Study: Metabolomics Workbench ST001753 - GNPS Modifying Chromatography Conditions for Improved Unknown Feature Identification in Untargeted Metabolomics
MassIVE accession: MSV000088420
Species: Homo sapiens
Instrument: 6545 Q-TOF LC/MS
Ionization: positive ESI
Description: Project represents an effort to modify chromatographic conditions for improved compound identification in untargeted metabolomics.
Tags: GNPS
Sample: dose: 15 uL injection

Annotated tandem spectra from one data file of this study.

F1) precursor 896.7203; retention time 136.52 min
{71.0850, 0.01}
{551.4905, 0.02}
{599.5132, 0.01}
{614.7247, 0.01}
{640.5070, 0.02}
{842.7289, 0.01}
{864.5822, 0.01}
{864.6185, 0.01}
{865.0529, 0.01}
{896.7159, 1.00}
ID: Unknown.

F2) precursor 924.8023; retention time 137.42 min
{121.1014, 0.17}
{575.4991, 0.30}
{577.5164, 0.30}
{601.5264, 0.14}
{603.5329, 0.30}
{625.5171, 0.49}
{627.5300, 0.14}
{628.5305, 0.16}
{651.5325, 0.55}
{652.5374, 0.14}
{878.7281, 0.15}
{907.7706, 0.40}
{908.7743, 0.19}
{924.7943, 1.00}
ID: Formula only (level 4): ion C59H106NO6+; adduct uncertain.
Annotated peaks: 924.7943 = C59H106NO6+ (precursor) | 651.5325 = C43H71O4+ | 628.5305 = C40H70NO4+ | 625.5171 = C41H69O4+ | 603.5329 = C39H71O4+ | 121.1014 = C9H13+

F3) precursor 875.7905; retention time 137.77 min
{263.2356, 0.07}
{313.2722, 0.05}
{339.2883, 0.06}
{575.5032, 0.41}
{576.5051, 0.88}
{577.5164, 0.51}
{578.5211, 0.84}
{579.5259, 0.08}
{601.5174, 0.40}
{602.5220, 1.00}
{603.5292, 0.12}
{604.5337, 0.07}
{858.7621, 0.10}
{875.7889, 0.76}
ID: No annotation.

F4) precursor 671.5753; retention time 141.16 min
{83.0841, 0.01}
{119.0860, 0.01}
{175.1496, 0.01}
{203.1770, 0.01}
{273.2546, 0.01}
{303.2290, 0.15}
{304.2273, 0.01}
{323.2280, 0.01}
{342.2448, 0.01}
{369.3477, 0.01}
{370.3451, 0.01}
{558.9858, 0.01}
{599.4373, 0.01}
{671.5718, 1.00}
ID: No annotation.

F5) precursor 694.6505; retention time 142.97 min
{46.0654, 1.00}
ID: The ion is best explained as C47H84NO2+.

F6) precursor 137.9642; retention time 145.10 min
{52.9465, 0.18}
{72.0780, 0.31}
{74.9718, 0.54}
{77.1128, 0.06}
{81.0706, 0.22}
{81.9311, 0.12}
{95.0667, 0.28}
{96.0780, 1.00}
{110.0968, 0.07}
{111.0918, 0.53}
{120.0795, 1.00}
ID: No confident match or formula.

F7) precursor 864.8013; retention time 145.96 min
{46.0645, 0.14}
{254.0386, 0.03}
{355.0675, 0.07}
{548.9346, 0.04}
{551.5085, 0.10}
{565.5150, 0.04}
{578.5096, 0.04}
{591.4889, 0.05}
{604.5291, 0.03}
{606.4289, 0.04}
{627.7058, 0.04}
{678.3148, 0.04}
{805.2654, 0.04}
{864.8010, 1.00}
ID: Not annotated.

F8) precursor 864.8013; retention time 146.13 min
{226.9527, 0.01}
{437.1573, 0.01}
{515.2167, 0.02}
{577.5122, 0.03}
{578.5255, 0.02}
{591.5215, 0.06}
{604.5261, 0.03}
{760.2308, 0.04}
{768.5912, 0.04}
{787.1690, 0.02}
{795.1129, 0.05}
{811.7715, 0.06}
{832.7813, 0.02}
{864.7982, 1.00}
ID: Unassigned.

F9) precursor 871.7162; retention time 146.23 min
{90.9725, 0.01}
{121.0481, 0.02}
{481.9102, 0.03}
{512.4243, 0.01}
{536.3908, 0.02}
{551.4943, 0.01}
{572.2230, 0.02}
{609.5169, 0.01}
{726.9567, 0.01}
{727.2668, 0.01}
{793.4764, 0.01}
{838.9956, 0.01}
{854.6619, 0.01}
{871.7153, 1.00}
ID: Not annotated.

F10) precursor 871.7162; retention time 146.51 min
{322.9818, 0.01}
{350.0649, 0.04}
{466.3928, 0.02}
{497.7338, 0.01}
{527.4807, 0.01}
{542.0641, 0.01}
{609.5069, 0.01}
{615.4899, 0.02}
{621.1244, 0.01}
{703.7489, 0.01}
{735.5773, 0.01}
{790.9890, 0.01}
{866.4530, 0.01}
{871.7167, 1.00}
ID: No confident match or formula.

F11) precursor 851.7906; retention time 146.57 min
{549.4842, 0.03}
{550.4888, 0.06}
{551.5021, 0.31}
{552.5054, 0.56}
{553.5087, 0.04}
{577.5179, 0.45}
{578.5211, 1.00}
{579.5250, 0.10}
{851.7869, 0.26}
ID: Unassigned.

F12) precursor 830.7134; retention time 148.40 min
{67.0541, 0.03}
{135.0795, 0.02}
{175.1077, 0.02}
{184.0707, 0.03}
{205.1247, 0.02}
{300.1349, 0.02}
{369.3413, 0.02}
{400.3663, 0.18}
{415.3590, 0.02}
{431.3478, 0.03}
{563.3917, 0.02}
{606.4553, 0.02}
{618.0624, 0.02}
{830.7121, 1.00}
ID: No confident match or formula.

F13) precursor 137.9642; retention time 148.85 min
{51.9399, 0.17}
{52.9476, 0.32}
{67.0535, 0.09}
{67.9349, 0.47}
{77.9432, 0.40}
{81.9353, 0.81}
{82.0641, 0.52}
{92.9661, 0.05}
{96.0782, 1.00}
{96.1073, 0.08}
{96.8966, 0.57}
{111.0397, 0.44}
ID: Unassigned.

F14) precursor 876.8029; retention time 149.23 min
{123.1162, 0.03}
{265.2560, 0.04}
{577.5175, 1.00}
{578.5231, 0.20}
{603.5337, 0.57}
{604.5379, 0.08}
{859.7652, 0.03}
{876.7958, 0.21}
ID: [M+NH4]+ of TG 52:2, C55H102O6 (rule-based lipid annotation).
Annotated peaks: 876.7958 = C55H106NO6+ (precursor) | 603.5337 = C39H71O4+ | 577.5175 = C37H69O4+

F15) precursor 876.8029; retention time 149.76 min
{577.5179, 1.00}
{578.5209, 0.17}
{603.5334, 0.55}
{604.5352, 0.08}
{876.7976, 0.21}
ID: Level 3: TG 52:2 | C55H102O6 | [M+NH4]+.
Annotated peaks: 876.7976 = C55H106NO6+ (precursor) | 603.5334 = C39H71O4+ | 577.5179 = C37H69O4+
